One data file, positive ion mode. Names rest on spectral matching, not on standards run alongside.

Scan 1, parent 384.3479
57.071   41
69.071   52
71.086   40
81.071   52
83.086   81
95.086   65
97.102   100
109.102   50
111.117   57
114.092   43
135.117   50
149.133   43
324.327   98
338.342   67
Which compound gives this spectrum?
Ion C23H46NO3+, likely [M+H]+ of C23H45NO3; structure open. Confidence 0.94. Retention time: 6.8 min.
Fragment ions: 338.342 C22H44NO+ (loss of CH2O2); 324.327 C21H42NO+ (loss of C2H4O2); 149.133 C11H17+; 135.117 C10H15+; 114.092 C6H12NO+; 111.117 C8H15+; 109.102 C8H13+; 97.102 C7H13+; 95.086 C7H11+; 83.086 C6H11+; 81.071 C6H9+; 71.086 C5H11+; 69.071 C5H9+; 57.071 C4H9+
Possible structures for C23H45NO3 [M+H]+ (probability): 23-amino-23-oxotricosanoic acid, NC(=O)CCCCCCCCCCCCCCCCCCCCCC(=O)O (0.14); something else (0.86)

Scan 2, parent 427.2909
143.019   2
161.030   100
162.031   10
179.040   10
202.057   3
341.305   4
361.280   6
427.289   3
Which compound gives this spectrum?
Unassigned. Retention time: 6.5 min.

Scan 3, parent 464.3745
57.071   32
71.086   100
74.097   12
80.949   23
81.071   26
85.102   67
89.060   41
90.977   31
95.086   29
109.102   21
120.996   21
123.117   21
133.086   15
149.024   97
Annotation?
Ion formula C28H50NO4+; adduct and structure open. Confidence 1.00. Retention time: 6.7 min.
Fragment ions: 149.024 C8H5O3+; 109.102 C8H13+; 95.086 C7H11+; 85.102 C6H13+; 81.071 C6H9+; 71.086 C5H11+; 57.071 C4H9+

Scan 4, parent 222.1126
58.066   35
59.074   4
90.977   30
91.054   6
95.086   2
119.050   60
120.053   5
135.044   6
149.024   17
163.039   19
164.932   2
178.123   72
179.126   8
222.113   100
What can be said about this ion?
Ion formula C12H16NO3+; adduct and structure open. Confidence 1.00. Retention time: 6.5 min.
Fragment ions: 222.113 C12H16NO3+ (precursor); 178.123 C11H16NO+ (loss of CO2); 163.039 C9H7O3+ (loss of C3H9N); 149.024 C8H5O3+ (loss of C4H11N); 135.044 C8H7O2+ (loss of C4H9NO); 119.050 C8H7O+; 91.054 C7H7+; 58.066 C3H8N+
Possible structures for C12H16NO3 [M]+ (probability): C[N+](C)(C)CC(=O)c1ccc(C(=O)O)cc1 (in silico) (0.09); C[N+](C)(C)C(C(=O)O)C(=O)c1ccccc1 (in silico) (0.07); something else (0.84)

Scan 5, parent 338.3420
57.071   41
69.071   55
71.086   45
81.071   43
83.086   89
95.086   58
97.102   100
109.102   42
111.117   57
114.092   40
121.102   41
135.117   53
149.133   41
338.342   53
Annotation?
Ion formula C22H44NO+; adduct and structure open. Likely class: Fatty Acyls. Confidence 0.99. Retention time: 6.6 min.
Fragment ions: 338.342 C22H44NO+ (precursor); 149.133 C11H17+; 135.117 C10H15+; 121.102 C9H13+; 114.092 C6H12NO+; 111.117 C8H15+; 109.102 C8H13+; 97.102 C7H13+; 95.086 C7H11+; 83.086 C6H11+; 81.071 C6H9+; 71.086 C5H11+; 69.071 C5H9+; 57.071 C4H9+

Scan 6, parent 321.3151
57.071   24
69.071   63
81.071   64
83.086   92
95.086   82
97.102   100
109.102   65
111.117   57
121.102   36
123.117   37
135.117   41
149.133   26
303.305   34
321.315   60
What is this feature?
Ion formula C22H41O+; adduct and structure open. Confidence 0.99. Retention time: 6.4 min.
Fragment ions: 321.315 C22H41O+ (precursor); 303.305 C22H39+ (loss of H2O); 149.133 C11H17+; 135.117 C10H15+; 121.102 C9H13+; 111.117 C8H15+; 109.102 C8H13+; 97.102 C7H13+; 95.086 C7H11+; 83.086 C6H11+; 81.071 C6H9+; 69.071 C5H9+; 57.071 C4H9+

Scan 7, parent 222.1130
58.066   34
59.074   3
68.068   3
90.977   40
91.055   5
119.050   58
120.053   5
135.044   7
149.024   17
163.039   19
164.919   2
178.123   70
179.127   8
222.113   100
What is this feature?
Ion formula C12H16NO3+; adduct and structure open. Confidence 1.00. Retention time: 6.7 min.
Fragment ions: 222.113 C12H16NO3+ (precursor); 178.123 C11H16NO+ (loss of CO2); 163.039 C9H7O3+ (loss of C3H9N); 149.024 C8H5O3+ (loss of C4H11N); 135.044 C8H7O2+ (loss of C4H9NO); 119.050 C8H7O+; 91.055 C7H7+; 58.066 C3H8N+
Possible structures for C12H16NO3 [M]+ (probability): C[N+](C)(C)CC(=O)c1ccc(C(=O)O)cc1 (in silico) (0.09); C[N+](C)(C)C(C(=O)O)C(=O)c1ccccc1 (in silico) (0.07); something else (0.84)

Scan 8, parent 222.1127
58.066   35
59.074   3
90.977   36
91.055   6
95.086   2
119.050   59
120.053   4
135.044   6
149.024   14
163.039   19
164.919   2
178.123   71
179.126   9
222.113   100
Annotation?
Ion formula C12H16NO3+; adduct and structure open. Confidence 1.00. Retention time: 6.3 min.
Fragment ions: 222.113 C12H16NO3+ (precursor); 178.123 C11H16NO+ (loss of CO2); 163.039 C9H7O3+ (loss of C3H9N); 149.024 C8H5O3+ (loss of C4H11N); 135.044 C8H7O2+ (loss of C4H9NO); 119.050 C8H7O+; 91.055 C7H7+; 58.066 C3H8N+
Possible structures for C12H16NO3 [M]+ (probability): C[N+](C)(C)CC(=O)c1ccc(C(=O)O)cc1 (in silico) (0.09); C[N+](C)(C)C(C(=O)O)C(=O)c1ccccc1 (in silico) (0.07); something else (0.84)

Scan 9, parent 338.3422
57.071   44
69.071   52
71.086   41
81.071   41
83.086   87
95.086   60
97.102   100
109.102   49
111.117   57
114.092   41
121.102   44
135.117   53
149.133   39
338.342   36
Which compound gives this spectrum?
[M+H]+ of FA 22:1 amide, C22H43NO; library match, given at the level the spectrum supports. Retention time: 6.8 min.
Fragment ions: 338.342 C22H44NO+ (precursor); 149.133 C11H17+; 135.117 C10H15+; 121.102 C9H13+; 114.092 C6H12NO+; 111.117 C8H15+; 109.102 C8H13+; 97.102 C7H13+; 95.086 C7H11+; 83.086 C6H11+; 81.071 C6H9+; 71.086 C5H11+; 69.071 C5H9+; 57.071 C4H9+

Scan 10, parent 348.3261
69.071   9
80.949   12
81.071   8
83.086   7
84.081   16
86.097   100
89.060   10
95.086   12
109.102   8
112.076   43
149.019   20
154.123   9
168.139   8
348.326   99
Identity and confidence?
Ion formula C23H42NO+; adduct and structure open. Confidence 0.93. Retention time: 6.4 min.
Fragment ions: 348.326 C23H42NO+ (precursor); 168.139 C10H18NO+; 154.123 C9H16NO+; 112.076 C6H10NO+; 109.102 C8H13+; 95.086 C7H11+; 86.097 C5H12N+; 84.081 C5H10N+; 83.086 C6H11+; 81.071 C6H9+; 69.071 C5H9+

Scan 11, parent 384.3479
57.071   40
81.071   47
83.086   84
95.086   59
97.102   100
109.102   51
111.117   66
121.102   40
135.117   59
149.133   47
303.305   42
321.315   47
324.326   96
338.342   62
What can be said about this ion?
Ion formula C23H46NO3+; adduct and structure open. Confidence 0.99. Retention time: 6.6 min.
Fragment ions: 338.342 C22H44NO+ (loss of CH2O2); 324.326 C21H42NO+ (loss of C2H4O2); 321.315 C22H41O+ (loss of CH5NO2); 303.305 C22H39+ (loss of CH7NO3); 149.133 C11H17+; 135.117 C10H15+; 121.102 C9H13+; 111.117 C8H15+; 109.102 C8H13+; 97.102 C7H13+; 95.086 C7H11+; 83.086 C6H11+; 81.071 C6H9+; 57.071 C4H9+

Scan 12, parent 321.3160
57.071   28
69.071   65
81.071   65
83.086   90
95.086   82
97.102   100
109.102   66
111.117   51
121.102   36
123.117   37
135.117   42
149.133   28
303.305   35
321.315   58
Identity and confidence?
Ion formula C22H41O+; adduct and structure open. Confidence 1.00. Retention time: 6.8 min.
Fragment ions: 321.315 C22H41O+ (precursor); 303.305 C22H39+ (loss of H2O); 149.133 C11H17+; 135.117 C10H15+; 121.102 C9H13+; 111.117 C8H15+; 109.102 C8H13+; 97.102 C7H13+; 95.086 C7H11+; 83.086 C6H11+; 81.071 C6H9+; 69.071 C5H9+; 57.071 C4H9+

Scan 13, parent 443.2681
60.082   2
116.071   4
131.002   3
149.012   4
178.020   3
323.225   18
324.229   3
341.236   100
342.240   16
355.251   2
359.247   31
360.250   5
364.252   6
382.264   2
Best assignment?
No annotation. Retention time: 6.4 min.

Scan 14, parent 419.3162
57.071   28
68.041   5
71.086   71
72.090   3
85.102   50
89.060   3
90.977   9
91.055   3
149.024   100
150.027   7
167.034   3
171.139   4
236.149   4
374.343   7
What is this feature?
Formula only (level 4): C26H42O4, [M+H]+. Retention time: 6.8 min.
Fragment ions: 149.024 C8H5O3+; 85.102 C6H13+; 71.086 C5H11+; 57.071 C4H9+

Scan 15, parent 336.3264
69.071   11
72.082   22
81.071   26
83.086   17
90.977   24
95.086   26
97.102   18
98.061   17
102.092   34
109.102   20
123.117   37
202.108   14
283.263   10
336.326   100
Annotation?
Ion formula C22H42NO+; adduct and structure open. Confidence 0.95. Retention time: 6.3 min.
Fragment ions: 336.326 C22H42NO+ (precursor); 109.102 C8H13+; 102.092 C5H12NO+; 98.061 C5H8NO+; 97.102 C7H13+; 95.086 C7H11+; 83.086 C6H11+; 81.071 C6H9+; 72.082 C4H10N+; 69.071 C5H9+

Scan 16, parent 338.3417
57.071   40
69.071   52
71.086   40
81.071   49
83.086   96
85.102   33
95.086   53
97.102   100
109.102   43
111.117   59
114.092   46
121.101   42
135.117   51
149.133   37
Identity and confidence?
Ion formula C22H44NO+; adduct and structure open. Confidence 0.99. Retention time: 6.4 min.
Fragment ions: 149.133 C11H17+; 135.117 C10H15+; 121.101 C9H13+; 114.092 C6H12NO+; 111.117 C8H15+; 109.102 C8H13+; 97.102 C7H13+; 95.086 C7H11+; 85.102 C6H13+; 83.086 C6H11+; 81.071 C6H9+; 71.086 C5H11+; 69.071 C5H9+; 57.071 C4H9+

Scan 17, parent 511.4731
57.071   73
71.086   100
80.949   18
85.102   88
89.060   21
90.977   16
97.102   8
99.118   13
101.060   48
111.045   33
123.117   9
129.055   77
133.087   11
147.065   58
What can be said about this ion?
Ion formula C32H63O4+; adduct and structure open. Confidence 0.98. Retention time: 6.6 min.
Fragment ions: 147.065 C6H11O4+; 129.055 C6H9O3+; 111.045 C6H7O2+; 101.060 C5H9O2+; 99.118 C7H15+; 97.102 C7H13+; 85.102 C6H13+; 71.086 C5H11+; 57.071 C4H9+

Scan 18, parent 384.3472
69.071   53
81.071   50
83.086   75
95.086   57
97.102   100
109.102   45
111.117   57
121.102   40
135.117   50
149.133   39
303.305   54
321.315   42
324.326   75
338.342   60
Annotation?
Ion C23H46NO3+, likely [M+H]+ of C23H45NO3; structure open. Confidence 0.94. Retention time: 6.4 min.
Fragment ions: 338.342 C22H44NO+ (loss of CH2O2); 321.315 C22H41O+ (loss of CH5NO2); 303.305 C22H39+ (loss of CH7NO3); 149.133 C11H17+; 135.117 C10H15+; 121.102 C9H13+; 111.117 C8H15+; 109.102 C8H13+; 97.102 C7H13+; 95.086 C7H11+; 83.086 C6H11+; 81.071 C6H9+; 69.071 C5H9+
Possible structures for C23H45NO3 [M+H]+ (probability): 23-amino-23-oxotricosanoic acid, NC(=O)CCCCCCCCCCCCCCCCCCCCCC(=O)O (0.14); something else (0.86)

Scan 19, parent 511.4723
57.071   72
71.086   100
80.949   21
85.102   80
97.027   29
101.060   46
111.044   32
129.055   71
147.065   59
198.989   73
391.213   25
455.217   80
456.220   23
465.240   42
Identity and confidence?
Ion formula C32H63O4+; adduct and structure open. Likely class: Fatty Acyls. Confidence 0.91. Retention time: 6.4 min.
Fragment ions: 147.065 C6H11O4+; 129.055 C6H9O3+; 111.044 C6H7O2+; 101.060 C5H9O2+; 85.102 C6H13+; 71.086 C5H11+; 57.071 C4H9+

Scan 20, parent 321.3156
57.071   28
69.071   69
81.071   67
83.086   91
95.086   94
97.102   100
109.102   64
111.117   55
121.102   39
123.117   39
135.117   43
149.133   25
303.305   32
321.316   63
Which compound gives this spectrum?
Ion formula C22H41O+; adduct and structure open. Likely class: Fatty Acyls. Confidence 1.00. Retention time: 6.6 min.
Fragment ions: 321.316 C22H41O+ (precursor); 303.305 C22H39+ (loss of H2O); 149.133 C11H17+; 135.117 C10H15+; 121.102 C9H13+; 111.117 C8H15+; 109.102 C8H13+; 97.102 C7H13+; 95.086 C7H11+; 83.086 C6H11+; 81.071 C6H9+; 69.071 C5H9+; 57.071 C4H9+

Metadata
Species: Mus musculus
MS platform: Q Exactive Plus
Treatment: imidacloprid
Material: cells
Strain: Neuro-2a
Title: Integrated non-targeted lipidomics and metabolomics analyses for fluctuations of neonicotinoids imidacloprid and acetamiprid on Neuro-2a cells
